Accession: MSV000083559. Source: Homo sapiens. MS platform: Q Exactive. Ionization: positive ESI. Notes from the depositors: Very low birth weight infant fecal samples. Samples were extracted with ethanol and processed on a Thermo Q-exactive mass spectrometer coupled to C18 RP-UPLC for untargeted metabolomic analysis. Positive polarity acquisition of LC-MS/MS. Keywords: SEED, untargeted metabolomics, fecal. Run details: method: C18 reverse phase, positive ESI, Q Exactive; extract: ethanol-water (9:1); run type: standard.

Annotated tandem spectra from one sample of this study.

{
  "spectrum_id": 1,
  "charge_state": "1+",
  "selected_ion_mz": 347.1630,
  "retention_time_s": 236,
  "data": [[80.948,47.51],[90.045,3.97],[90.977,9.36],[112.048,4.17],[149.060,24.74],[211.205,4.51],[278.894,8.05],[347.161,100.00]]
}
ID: No confident match or formula.

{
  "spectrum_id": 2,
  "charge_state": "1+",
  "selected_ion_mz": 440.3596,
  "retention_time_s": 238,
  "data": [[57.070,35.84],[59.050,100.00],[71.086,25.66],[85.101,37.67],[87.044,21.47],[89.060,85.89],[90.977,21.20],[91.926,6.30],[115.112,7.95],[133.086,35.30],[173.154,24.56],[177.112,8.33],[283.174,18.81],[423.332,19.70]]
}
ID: C22H50NO7+; most likely C22H46O7 as [M+NH4]+. No structure assigned. Likely class: Organooxygen compounds.
Peaks: 57.070 C4H9+ | 59.050 C3H7O+ | 71.086 C5H11+ | 85.101 C6H13+ | 87.044 C4H7O2+ | 89.060 C4H9O2+ | 115.112 C7H15O+ | 133.086 C6H13O3+ | 173.154 C10H21O2+ | 177.112 C8H17O4+ | 423.332 C22H47O7+
Candidates for C22H46O7 [M+NH4]+, with the chance of each: CCCCCCCCCCOCCOCCOCCOCCOCCOCCO, p=44% | CC(C)CCCCCCCOCCOCCOCCOCCOCCOCCO, p=7% | something else, p=49%

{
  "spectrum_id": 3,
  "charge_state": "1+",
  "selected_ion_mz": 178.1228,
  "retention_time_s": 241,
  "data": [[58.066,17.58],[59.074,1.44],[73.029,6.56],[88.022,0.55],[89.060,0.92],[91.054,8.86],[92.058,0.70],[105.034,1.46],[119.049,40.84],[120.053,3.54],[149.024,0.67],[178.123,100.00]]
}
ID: The ion is C11H16NO+. Likely class: Benzene and substituted derivatives.
Peaks: 58.066 C3H8N+ | 91.054 C7H7+ | 119.049 C8H7O+ | 178.123 C11H16NO+ precursor
Candidates for C11H16NO [M]+, with the chance of each: (3-formylphenyl)methyl-trimethylazanium, C[N+](C)(C)Cc1cccc(C=O)c1, p=34% | (2-formylphenyl)methyl-trimethylazanium, C[N+](C)(C)Cc1ccccc1C=O, p=27% | trimethyl(phenacyl)azanium, C[N+](C)(C)CC(=O)c1ccccc1, p=16% | (4-formylphenyl)methyl-trimethylazanium, C[N+](C)(C)Cc1ccc(C=O)cc1, p=4% | something else, p=19%

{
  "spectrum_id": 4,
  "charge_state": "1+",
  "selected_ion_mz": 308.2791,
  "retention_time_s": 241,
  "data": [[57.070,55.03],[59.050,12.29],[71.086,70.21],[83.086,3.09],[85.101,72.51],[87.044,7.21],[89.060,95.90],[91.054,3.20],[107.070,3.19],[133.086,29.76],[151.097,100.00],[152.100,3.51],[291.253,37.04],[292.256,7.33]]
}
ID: C16H38NO4+; most likely C16H34O4 as [M+NH4]+. No structure assigned. Likely class: Organooxygen compounds.
Peaks: 57.070 C4H9+ | 59.050 C3H7O+ | 71.086 C5H11+ | 85.101 C6H13+ | 87.044 C4H7O2+ | 151.097 C6H15O4+ | 291.253 C16H35O4+
Candidates for C16H34O4 [M+NH4]+, with the chance of each: 2-[2-(2-decoxyethoxy)ethoxy]ethanol, CCCCCCCCCCOCCOCCOCCO, p=49% | 2-[2-[2-(8-methylnonoxy)ethoxy]ethoxy]ethanol, CC(C)CCCCCCCOCCOCCOCCO, p=14% | 2-[2-[2-(3-methylnonoxy)ethoxy]ethoxy]ethanol, CCCCCCC(C)CCOCCOCCOCCO, p=6% | 2-[2-[2-(7-methylnonoxy)ethoxy]ethoxy]ethanol, CCC(C)CCCCCCOCCOCCOCCO, p=4% | something else, p=27%

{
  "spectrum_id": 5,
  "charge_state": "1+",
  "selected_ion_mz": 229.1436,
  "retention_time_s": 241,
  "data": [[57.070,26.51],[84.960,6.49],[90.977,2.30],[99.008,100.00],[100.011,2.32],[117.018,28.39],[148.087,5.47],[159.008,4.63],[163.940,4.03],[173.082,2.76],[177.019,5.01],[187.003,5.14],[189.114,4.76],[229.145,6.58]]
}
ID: C12H21O4+; most likely C12H20O4 as [M+H]+. No structure assigned. Likely class: Fatty Acyls.
Peaks: 57.070 C4H9+ | 99.008 C4H3O3+ | 117.018 C4H5O4+ | 189.114 C9H17O4+ | 229.145 C12H21O4+ precursor
Candidates for C12H20O4 [M+H]+, with the chance of each: bis(2-methylpropyl) (E)-but-2-enedioate, CC(C)COC(=O)C=CC(=O)OCC(C)C, p=30% | Dibutyl maleate, CCCCOC(=O)C=CC(=O)OCCCC, p=29% | bis(2-methylpropyl) 2-methylidenepropanedioate, C=C(C(=O)OCC(C)C)C(=O)OCC(C)C, p=5% | something else, p=36%

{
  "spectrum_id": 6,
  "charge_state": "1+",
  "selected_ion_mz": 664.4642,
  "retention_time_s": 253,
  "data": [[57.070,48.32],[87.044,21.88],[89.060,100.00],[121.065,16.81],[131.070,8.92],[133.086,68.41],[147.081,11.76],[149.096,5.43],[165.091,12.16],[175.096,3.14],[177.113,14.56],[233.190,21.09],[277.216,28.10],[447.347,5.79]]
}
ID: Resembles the [M+NH4]+ spectrum of Nonoxynol-9 (CCCCCCCCCc1ccc(OCCOCCOCCOCCOCCOCCOCCOCCOCCO)cc1, m/z 634.4525); the precursor differs by +CH2O. So [M+NH4]+ of C34H62O11. The scaffold is a hypothesis.
Peaks: 57.070 C4H9+ | 87.044 C4H7O2+ | 89.060 C4H9O2+ | 121.065 C8H9O+ | 131.070 C6H11O3+ | 133.086 C6H13O3+ | 147.081 C10H11O+ | 149.096 C10H13O+ | 165.091 C10H13O2+ | 175.096 C8H15O4+ | 177.113 C8H17O4+ | 277.216 C18H29O2+

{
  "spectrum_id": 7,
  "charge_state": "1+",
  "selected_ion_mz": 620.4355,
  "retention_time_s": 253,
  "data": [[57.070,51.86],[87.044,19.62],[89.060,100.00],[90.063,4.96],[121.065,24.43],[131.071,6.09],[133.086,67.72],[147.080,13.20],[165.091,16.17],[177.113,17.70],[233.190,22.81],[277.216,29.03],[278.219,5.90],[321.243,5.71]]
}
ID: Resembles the [M+NH4]+ spectrum of Nonoxynol-9 (CCCCCCCCCc1ccc(OCCOCCOCCOCCOCCOCCOCCOCCOCCO)cc1, m/z 634.4525); the precursor differs by -CH2. So [M+NH4]+ of C32H58O10. Likely change: one CH2 fewer (demethylated form or lower homolog). The formula is firmer than the structure.
Peaks: 57.070 C4H9+ | 87.044 C4H7O2+ | 89.060 C4H9O2+ | 121.065 C8H9O+ | 131.071 C6H11O3+ | 133.086 C6H13O3+ | 147.080 C10H11O+ | 165.091 C10H13O2+ | 177.113 C8H17O4+ | 233.190 C16H25O+ | 277.216 C18H29O2+ | 321.243 C20H33O3+

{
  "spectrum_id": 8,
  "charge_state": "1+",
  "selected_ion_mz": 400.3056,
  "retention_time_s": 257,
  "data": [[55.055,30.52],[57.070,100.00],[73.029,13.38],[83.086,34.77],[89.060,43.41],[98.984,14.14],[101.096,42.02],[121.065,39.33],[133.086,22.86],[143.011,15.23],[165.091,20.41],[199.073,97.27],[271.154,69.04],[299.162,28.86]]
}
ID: C22H42NO5+; most likely C22H38O5 as [M+NH4]+. No structure assigned. Likely class: Benzene and substituted derivatives.
Peaks: 55.055 C4H7+ | 57.070 C4H9+ | 73.029 C3H5O2+ | 83.086 C6H11+ | 101.096 C6H13O+ | 121.065 C8H9O+ | 165.091 C10H13O2+ | 271.154 C14H23O5+
Candidates for C22H38O5 [M+NH4]+, with the chance of each: Triton X-45(n=4), CC(C)(C)CC(C)(C)c1ccc(OCCOCCOCCOCCO)cc1, p=47% | something else, p=53%

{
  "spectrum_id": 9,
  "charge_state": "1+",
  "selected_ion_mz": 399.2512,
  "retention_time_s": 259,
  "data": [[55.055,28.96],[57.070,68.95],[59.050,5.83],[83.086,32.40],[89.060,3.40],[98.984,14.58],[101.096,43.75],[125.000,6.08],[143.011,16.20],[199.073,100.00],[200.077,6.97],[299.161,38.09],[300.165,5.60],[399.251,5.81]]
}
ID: [M+H]+ of C18H39O7P: Tri(butoxyethyl)phosphate, CCCCOCCOP(=O)(OCCOCCCC)OCCOCCCC. Likely class: Organic phosphoric acids and derivatives.
Peaks: 55.055 C4H7+ | 57.070 C4H9+ from *CCCC | 59.050 C3H7O+ | 83.086 C6H11+ | 98.984 H4O4P+ | 101.096 C6H13O+ from *CCOCCCC | 125.000 C2H6O4P+ | 143.011 C2H8O5P+ | 199.073 C6H16O5P+ | 299.161 C12H28O6P+ from *OP(=O)(OCCOCCCC)OCCOCCCC | 399.251 C18H40O7P+ precursor
Candidates for C18H39O7P [M+H]+, with the chance of each: Tri(butoxyethyl)phosphate, CCCCOCCOP(=O)(OCCOCCCC)OCCOCCCC, p=97% | something else, p=3%

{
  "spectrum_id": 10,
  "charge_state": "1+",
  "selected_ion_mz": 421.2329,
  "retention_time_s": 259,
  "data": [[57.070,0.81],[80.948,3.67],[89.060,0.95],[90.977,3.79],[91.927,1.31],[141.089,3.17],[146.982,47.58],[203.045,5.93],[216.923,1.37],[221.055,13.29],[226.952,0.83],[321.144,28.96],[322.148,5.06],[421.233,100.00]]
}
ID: C18H39NaO7P+; most likely C18H39O7P as [M+Na]+. No structure assigned. Likely class: Organic phosphoric acids and derivatives.
Peaks: 141.089 C6H14NaO2+ | 146.982 C2H5NaO4P+ | 203.045 C6H13NaO4P+ | 221.055 C6H15NaO5P+ | 321.144 C12H27NaO6P+ | 421.233 C18H39NaO7P+ precursor
Candidates for C18H39O7P [M+Na]+, with the chance of each: Tri(butoxyethyl)phosphate, CCCCOCCOP(=O)(OCCOCCCC)OCCOCCCC, p=17% | something else, p=83%

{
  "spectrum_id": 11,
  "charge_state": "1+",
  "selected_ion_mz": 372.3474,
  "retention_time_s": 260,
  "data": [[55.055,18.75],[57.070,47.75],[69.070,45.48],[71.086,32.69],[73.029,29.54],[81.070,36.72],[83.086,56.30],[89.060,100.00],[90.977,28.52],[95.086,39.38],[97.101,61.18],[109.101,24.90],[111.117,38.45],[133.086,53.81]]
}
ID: The ion is C22H46NO3+.
Peaks: 55.055 C4H7+ | 57.070 C4H9+ | 69.070 C5H9+ | 71.086 C5H11+ | 73.029 C3H5O2+ | 81.070 C6H9+ | 83.086 C6H11+ | 95.086 C7H11+ | 97.101 C7H13+ | 109.101 C8H13+ | 111.117 C8H15+

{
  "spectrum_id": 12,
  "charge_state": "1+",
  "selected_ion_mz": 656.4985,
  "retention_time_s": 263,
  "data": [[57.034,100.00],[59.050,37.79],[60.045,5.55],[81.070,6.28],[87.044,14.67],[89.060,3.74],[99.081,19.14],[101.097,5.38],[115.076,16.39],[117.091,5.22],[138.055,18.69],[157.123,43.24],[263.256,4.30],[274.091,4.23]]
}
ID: C33H70NO11+; most likely C33H66O11 as [M+NH4]+. No structure assigned. Likely class: Organooxygen compounds.
Peaks: 57.034 C3H5O+ | 59.050 C3H7O+ | 81.070 C6H9+ | 87.044 C4H7O2+ | 99.081 C6H11O+ | 101.097 C6H13O+ | 115.076 C6H11O2+ | 117.091 C6H13O2+ | 157.123 C9H17O2+ | 274.091 C11H16NO7+
Candidates for C33H66O11 [M+NH4]+, with the chance of each: C=CCOCC(C)OCC(C)OCC(C)OCC(C)OCC(C)OCC(C)OCC(C)OCC(C)OCC(C)OCC(C)O (in silico), p=10% | C=CCOC(C)COC(C)COC(C)COC(C)COC(C)COC(C)COC(C)COC(C)COC(C)COC(C)CO (in silico), p=8% | CCC(C)(C)C(=O)OCC(C)OCC(C)OCC(C)OCC(C)OCC(C)OCC(C)OCC(C)OCC(C)OCC(C)O, p=3% | C=CCOCCCOCCCOCCCOCCCOCCCOCCCOCCCOCCCOCCCOCC(C)O, p=3% | something else, p=76%

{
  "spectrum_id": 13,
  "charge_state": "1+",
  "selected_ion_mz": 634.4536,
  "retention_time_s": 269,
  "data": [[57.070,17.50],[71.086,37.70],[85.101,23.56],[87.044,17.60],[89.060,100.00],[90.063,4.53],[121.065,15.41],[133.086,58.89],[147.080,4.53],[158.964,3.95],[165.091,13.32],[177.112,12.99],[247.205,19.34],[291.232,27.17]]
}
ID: Level 2: Nonoxynol-9 | C33H60O10 | [M+NH4]+ | CCCCCCCCCc1ccc(OCCOCCOCCOCCOCCOCCOCCOCCOCCO)cc1.
Peaks: 57.070 C4H9+ from *CCCC | 71.086 C5H11+ from *CCCCC | 85.101 C6H13+ from *CCCCCC | 87.044 C4H7O2+ | 89.060 C4H9O2+ from *CCOCCO | 121.065 C8H9O+ | 133.086 C6H13O3+ from *CCOCCOCCO | 147.080 C10H11O+ | 165.091 C10H13O2+ | 177.112 C8H17O4+ from *CCOCCOCCOCCO | 247.205 C17H27O+ from *CCOc1ccc(CCCCCCCCC)cc1 | 291.232 C19H31O2+ from *CCOCCOc1ccc(CCCCCCCCC)cc1

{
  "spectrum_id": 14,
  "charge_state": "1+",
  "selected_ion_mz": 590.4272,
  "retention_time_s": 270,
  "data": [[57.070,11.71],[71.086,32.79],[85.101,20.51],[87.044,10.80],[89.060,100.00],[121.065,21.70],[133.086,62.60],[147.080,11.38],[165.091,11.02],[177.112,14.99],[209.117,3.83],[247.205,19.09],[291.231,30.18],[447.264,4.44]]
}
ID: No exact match. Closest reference: Nonoxynol-9, CCCCCCCCCc1ccc(OCCOCCOCCOCCOCCOCCOCCOCCOCCO)cc1 ([M+NH4]+ 634.4525), shifted by -44.0262 (-C2H4O). That gives C31H56O9 ([M+NH4]+).
Peaks: 57.070 C4H9+ | 71.086 C5H11+ | 85.101 C6H13+ | 87.044 C4H7O2+ | 121.065 C8H9O+ | 147.080 C10H11O+ | 165.091 C10H13O2+ | 209.117 C12H17O3+ | 247.205 C17H27O+ | 291.231 C19H31O2+

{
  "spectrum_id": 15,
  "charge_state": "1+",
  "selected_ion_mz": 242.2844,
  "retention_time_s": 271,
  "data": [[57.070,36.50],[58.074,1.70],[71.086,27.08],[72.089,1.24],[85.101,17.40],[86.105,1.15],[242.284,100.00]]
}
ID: The ion is C16H36N+. Likely class: Organonitrogen compounds.
Peaks: 57.070 C4H9+ | 71.086 C5H11+ | 85.101 C6H13+ | 242.284 C16H36N+ precursor

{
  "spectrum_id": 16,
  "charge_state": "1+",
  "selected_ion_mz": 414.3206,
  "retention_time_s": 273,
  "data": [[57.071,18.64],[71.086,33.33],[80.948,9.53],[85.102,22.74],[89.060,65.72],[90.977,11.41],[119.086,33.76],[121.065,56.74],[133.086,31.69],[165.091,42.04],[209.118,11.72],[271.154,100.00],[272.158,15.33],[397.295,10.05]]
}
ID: The ion is C23H44NO5+.
Peaks: 57.071 C4H9+ | 71.086 C5H11+ | 85.102 C6H13+ | 119.086 C9H11+ | 121.065 C8H9O+ | 165.091 C10H13O2+ | 209.118 C12H17O3+ | 271.154 C14H23O5+ | 397.295 C23H41O5+

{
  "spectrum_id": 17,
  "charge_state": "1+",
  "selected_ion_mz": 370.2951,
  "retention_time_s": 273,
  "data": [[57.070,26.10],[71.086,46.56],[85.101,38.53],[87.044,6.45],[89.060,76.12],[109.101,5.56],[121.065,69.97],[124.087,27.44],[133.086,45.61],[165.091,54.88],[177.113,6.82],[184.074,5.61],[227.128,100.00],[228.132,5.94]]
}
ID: C21H40NO4+; most likely C21H36O4 as [M+NH4]+. No structure assigned. Likely class: Phenol ethers.
Peaks: 57.070 C4H9+ | 71.086 C5H11+ | 85.101 C6H13+ | 87.044 C4H7O2+ | 109.101 C8H13+ | 121.065 C8H9O+ | 165.091 C10H13O2+ | 227.128 C12H19O4+
Candidates for C21H36O4 [M+NH4]+, with the chance of each: CCCCCCC(C)(C)c1ccc(OCCOCCOCCO)cc1, p=30% | something else, p=70%

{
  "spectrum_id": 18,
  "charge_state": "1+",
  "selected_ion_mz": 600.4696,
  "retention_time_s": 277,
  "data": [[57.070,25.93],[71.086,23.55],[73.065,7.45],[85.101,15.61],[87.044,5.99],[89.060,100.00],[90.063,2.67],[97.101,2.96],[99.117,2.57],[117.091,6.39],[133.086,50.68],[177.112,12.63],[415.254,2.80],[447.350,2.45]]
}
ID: [M+NH4]+, C30H62O10, CCCCCCCCCCCCOCCOCCOCCOCCOCCOCCOCCOCCOCCO, Polidocanol [level 2] The spectrum does not place double bonds or branches.
Peaks: 57.070 C4H9+ | 71.086 C5H11+ | 73.065 C4H9O+ | 85.101 C6H13+ | 89.060 C4H9O2+ | 117.091 C6H13O2+ | 133.086 C6H13O3+ | 177.112 C8H17O4+

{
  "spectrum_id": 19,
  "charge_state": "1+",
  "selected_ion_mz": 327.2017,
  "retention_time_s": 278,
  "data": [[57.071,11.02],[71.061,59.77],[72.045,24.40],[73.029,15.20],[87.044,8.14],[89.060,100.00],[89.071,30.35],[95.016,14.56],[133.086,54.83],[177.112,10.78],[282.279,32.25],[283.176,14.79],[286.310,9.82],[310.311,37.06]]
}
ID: [M+H]+ of C14H30O8: heptaethylene glycol, OCCOCCOCCOCCOCCOCCOCCO.
Peaks: 57.071 C4H9+ | 73.029 C3H5O2+ | 87.044 C4H7O2+ | 89.060 C4H9O2+ from *CCOCCO | 133.086 C6H13O3+ from *CCOCCOCCO | 177.112 C8H17O4+ from *CCOCCOCCOCCO | 283.176 C12H27O7+
Candidates for C14H30O8 [M+H]+, with the chance of each: heptaethylene glycol, OCCOCCOCCOCCOCCOCCOCCO, p=100% | something else, p=0%

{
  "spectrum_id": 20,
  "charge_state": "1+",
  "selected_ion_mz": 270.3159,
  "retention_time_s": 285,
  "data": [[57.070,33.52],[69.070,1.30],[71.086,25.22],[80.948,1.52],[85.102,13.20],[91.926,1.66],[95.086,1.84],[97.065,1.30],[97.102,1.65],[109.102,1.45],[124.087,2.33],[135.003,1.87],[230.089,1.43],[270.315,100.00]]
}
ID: The ion is C18H40N+.
Peaks: 57.070 C4H9+ | 71.086 C5H11+ | 85.102 C6H13+ | 97.102 C7H13+ | 270.315 C18H40N+ precursor

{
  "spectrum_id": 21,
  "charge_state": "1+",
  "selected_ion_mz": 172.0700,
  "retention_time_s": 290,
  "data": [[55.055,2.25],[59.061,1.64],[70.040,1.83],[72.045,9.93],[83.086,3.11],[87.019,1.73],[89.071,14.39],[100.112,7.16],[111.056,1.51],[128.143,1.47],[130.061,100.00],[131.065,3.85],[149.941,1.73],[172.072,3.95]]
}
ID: C6H10N3O3+; most likely C6H9N3O3 as [M+H]+. No structure assigned.
Peaks: 72.045 C3H6NO+ | 89.071 C3H9N2O+ | 130.061 C4H8N3O2+ | 172.072 C6H10N3O3+ precursor

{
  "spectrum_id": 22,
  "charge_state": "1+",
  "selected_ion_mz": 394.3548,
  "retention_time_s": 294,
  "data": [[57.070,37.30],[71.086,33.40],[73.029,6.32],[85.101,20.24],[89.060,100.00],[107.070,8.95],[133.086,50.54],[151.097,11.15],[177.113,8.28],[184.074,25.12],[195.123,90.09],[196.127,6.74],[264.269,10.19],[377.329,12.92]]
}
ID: C21H48NO5+; most likely C21H44O5 as [M+NH4]+. No structure assigned.
Peaks: 57.070 C4H9+ | 71.086 C5H11+ | 73.029 C3H5O2+ | 85.101 C6H13+ | 107.070 C4H11O3+ | 151.097 C6H15O4+ | 195.123 C8H19O5+ | 264.269 C18H34N+ | 377.329 C21H45O5+
Candidates for C21H44O5 [M+NH4]+, with the chance of each: 2-[2-[2-(2-tridecoxyethoxy)ethoxy]ethoxy]ethanol, CCCCCCCCCCCCCOCCOCCOCCOCCO, p=30% | 2-[2-[2-[2-(11-methyldodecoxy)ethoxy]ethoxy]ethoxy]ethanol, CC(C)CCCCCCCCCCOCCOCCOCCOCCO, p=5% | something else, p=65%

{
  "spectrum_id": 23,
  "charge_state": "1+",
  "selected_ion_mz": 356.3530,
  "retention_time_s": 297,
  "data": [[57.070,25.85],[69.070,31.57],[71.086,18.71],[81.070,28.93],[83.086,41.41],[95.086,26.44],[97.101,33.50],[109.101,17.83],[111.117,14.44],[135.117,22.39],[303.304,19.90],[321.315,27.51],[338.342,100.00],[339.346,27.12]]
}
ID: C22H46NO2+; most likely C22H45NO2 as [M+H]+. No structure assigned. Likely class: Fatty Acyls.
Peaks: 57.070 C4H9+ | 69.070 C5H9+ | 71.086 C5H11+ | 81.070 C6H9+ | 83.086 C6H11+ | 95.086 C7H11+ | 97.101 C7H13+ | 109.101 C8H13+ | 111.117 C8H15+ | 135.117 C10H15+ | 303.304 C22H39+ | 321.315 C22H41O+ | 338.342 C22H44NO+

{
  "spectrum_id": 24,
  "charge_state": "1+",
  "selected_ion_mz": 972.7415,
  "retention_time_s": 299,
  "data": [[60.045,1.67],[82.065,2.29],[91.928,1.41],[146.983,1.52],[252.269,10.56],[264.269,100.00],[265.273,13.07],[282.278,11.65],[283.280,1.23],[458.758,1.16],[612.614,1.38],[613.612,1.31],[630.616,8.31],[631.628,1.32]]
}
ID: C54H102NO13+; most likely C54H101NO13 as [M+H]+. No structure assigned. Likely class: Sphingolipids.
Peaks: 252.269 C17H34N+ | 264.269 C18H34N+ | 282.278 C18H36NO+ | 630.616 C42H80NO2+

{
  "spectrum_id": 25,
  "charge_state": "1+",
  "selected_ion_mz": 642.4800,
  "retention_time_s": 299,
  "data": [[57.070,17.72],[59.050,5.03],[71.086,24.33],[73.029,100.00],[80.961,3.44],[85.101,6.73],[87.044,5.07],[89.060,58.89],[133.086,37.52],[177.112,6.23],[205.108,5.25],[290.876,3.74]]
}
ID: C32H68NO11+; most likely C32H64O11 as [M+NH4]+. No structure assigned.
Peaks: 57.070 C4H9+ | 59.050 C3H7O+ | 71.086 C5H11+ | 73.029 C3H5O2+ | 85.101 C6H13+ | 87.044 C4H7O2+ | 89.060 C4H9O2+ | 133.086 C6H13O3+ | 177.112 C8H17O4+ | 205.108 C9H17O5+
Candidates for C32H64O11 [M+NH4]+, with the chance of each: CCCCCCCCCCCCCOCCOCCOCCOCCOCCOCCOCCOCCOCCOC=O (in silico), p=15% | CCCCCCCCCCCCCOCCOCCOCCOCCOCCOCCOCCOCCOCCC(=O)O, p=5% | something else, p=80%

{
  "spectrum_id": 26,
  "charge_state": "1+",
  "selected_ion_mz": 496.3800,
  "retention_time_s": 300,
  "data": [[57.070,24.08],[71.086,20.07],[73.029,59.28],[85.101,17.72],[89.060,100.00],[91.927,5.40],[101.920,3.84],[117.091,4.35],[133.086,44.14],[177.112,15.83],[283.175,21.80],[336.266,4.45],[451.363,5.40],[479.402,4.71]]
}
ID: C25H54NO8+; most likely C25H50O8 as [M+NH4]+. No structure assigned. Likely class: Carboxylic acids and derivatives.
Peaks: 57.070 C4H9+ | 71.086 C5H11+ | 73.029 C3H5O2+ | 85.101 C6H13+ | 89.060 C4H9O2+ | 117.091 C6H13O2+ | 133.086 C6H13O3+ | 177.112 C8H17O4+ | 283.175 C12H27O7+ | 451.363 C24H51O7+
Candidates for C25H50O8 [M+NH4]+, with the chance of each: CCCCCCCCCCCCOCCOCCOCCOCCOCCOCCOC=O (in silico), p=18% | something else, p=82%

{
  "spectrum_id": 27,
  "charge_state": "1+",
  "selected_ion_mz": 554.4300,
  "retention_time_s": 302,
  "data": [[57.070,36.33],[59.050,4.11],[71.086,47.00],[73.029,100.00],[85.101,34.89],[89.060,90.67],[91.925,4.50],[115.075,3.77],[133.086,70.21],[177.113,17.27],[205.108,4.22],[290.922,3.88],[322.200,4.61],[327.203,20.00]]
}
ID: C28H60NO9+; most likely C28H56O9 as [M+NH4]+. No structure assigned.
Peaks: 57.070 C4H9+ | 59.050 C3H7O+ | 71.086 C5H11+ | 73.029 C3H5O2+ | 85.101 C6H13+ | 89.060 C4H9O2+ | 133.086 C6H13O3+ | 177.113 C8H17O4+ | 205.108 C9H17O5+ | 327.203 C14H31O8+
Candidates for C28H56O9 [M+NH4]+, with the chance of each: CCCCCCCCCCCCCC(=O)OCCOCCOCCOCCOCCOCCOCCO, p=25% | something else, p=75%

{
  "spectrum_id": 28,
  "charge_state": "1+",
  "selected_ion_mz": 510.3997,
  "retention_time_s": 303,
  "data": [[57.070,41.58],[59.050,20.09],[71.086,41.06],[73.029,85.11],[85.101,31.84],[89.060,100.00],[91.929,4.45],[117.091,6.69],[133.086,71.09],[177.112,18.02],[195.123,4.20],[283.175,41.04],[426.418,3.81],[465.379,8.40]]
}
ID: C26H56NO8+; most likely C26H52O8 as [M+NH4]+. No structure assigned.
Peaks: 57.070 C4H9+ | 59.050 C3H7O+ | 71.086 C5H11+ | 73.029 C3H5O2+ | 85.101 C6H13+ | 89.060 C4H9O2+ | 117.091 C6H13O2+ | 133.086 C6H13O3+ | 177.112 C8H17O4+ | 195.123 C8H19O5+ | 283.175 C12H27O7+ | 465.379 C25H53O7+
Candidates for C26H52O8 [M+NH4]+, with the chance of each: CCCCCCCCCCCCCOCCOCCOCCOCCOCCOCCOC=O (in silico), p=5% | CCCCCCCCCCCCCC(=O)OCCOCCOCCOCCOCCOCCO, p=5% | something else, p=90%

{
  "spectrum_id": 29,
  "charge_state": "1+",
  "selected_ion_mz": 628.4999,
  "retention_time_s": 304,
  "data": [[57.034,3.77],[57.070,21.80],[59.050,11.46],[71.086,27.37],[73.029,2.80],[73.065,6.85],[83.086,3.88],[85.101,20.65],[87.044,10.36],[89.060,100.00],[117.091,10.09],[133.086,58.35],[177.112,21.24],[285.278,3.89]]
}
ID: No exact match. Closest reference: Polidocanol, CCCCCCCCCCCCOCCOCCOCCOCCOCCOCCOCCOCCOCCO ([M+NH4]+ 600.4681), shifted by +28.0313 (+C2H4). Likely C32H66O10, observed as [M+NH4]+. Probably C2H4 more (chain two carbons longer, or two methyls); the site is not known. The formula is firmer than the structure.
Peaks: 57.070 C4H9+ | 71.086 C5H11+ | 73.065 C4H9O+ | 83.086 C6H11+ | 85.101 C6H13+ | 87.044 C4H7O2+ | 89.060 C4H9O2+ | 117.091 C6H13O2+ | 133.086 C6H13O3+ | 177.112 C8H17O4+ | 285.278 C18H37O2+

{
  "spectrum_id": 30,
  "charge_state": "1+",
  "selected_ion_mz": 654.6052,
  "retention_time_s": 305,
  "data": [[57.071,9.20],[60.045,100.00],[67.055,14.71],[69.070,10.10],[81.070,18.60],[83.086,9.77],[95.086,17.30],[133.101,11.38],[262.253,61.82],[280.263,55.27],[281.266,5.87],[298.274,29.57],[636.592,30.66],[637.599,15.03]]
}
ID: The ion is C40H80NO5+. Likely class: Sphingolipids.
Peaks: 57.071 C4H9+ | 60.045 C2H6NO+ | 67.055 C5H7+ | 69.070 C5H9+ | 81.070 C6H9+ | 83.086 C6H11+ | 95.086 C7H11+ | 133.101 C10H13+ | 262.253 C18H32N+ | 280.263 C18H34NO+ | 298.274 C18H36NO2+ | 636.592 C40H78NO4+

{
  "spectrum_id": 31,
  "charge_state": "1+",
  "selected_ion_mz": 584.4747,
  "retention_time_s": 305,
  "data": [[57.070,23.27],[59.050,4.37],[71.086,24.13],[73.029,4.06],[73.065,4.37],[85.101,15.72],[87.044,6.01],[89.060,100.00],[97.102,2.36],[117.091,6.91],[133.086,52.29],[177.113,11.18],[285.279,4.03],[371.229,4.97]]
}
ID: Level 3: related to the [M+NH4]+ ion of Polidocanol, CCCCCCCCCCCCOCCOCCOCCOCCOCCOCCOCCOCCOCCO, with -O (-15.9949 Da). That gives C30H62O9 ([M+NH4]+). Suggests one oxygen fewer (a deoxy form). The link is tentative.
Peaks: 57.070 C4H9+ | 71.086 C5H11+ | 73.065 C4H9O+ | 85.101 C6H13+ | 87.044 C4H7O2+ | 89.060 C4H9O2+ | 97.102 C7H13+ | 117.091 C6H13O2+ | 133.086 C6H13O3+ | 177.113 C8H17O4+ | 285.279 C18H37O2+

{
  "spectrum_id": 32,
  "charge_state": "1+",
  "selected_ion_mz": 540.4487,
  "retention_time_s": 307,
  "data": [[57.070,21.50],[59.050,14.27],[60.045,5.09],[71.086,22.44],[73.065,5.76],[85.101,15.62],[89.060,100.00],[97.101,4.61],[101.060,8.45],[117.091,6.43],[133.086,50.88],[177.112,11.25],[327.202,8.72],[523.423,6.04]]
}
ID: C28H62NO8+; most likely C28H58O8 as [M+NH4]+. No structure assigned. Likely class: Organooxygen compounds.
Peaks: 57.070 C4H9+ | 59.050 C3H7O+ | 71.086 C5H11+ | 73.065 C4H9O+ | 85.101 C6H13+ | 97.101 C7H13+ | 101.060 C5H9O2+ | 117.091 C6H13O2+ | 327.202 C14H31O8+ | 523.423 C28H59O8+
Candidates for C28H58O8 [M+NH4]+, with the chance of each: CCCCCCCCCCCCCCOCCOCCOCCOCCOCCOCCOCCO, p=48% | something else, p=52%

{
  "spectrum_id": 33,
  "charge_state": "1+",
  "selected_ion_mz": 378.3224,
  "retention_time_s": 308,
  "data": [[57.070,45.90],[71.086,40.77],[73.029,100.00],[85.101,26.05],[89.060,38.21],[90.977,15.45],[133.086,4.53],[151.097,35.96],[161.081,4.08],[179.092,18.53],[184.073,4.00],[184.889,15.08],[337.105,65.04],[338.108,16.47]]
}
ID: C20H44NO5+; most likely C20H40O5 as [M+NH4]+. No structure assigned.
Peaks: 57.070 C4H9+ | 71.086 C5H11+ | 73.029 C3H5O2+ | 85.101 C6H13+ | 151.097 C6H15O4+ | 161.081 C7H13O4+ | 179.092 C7H15O5+
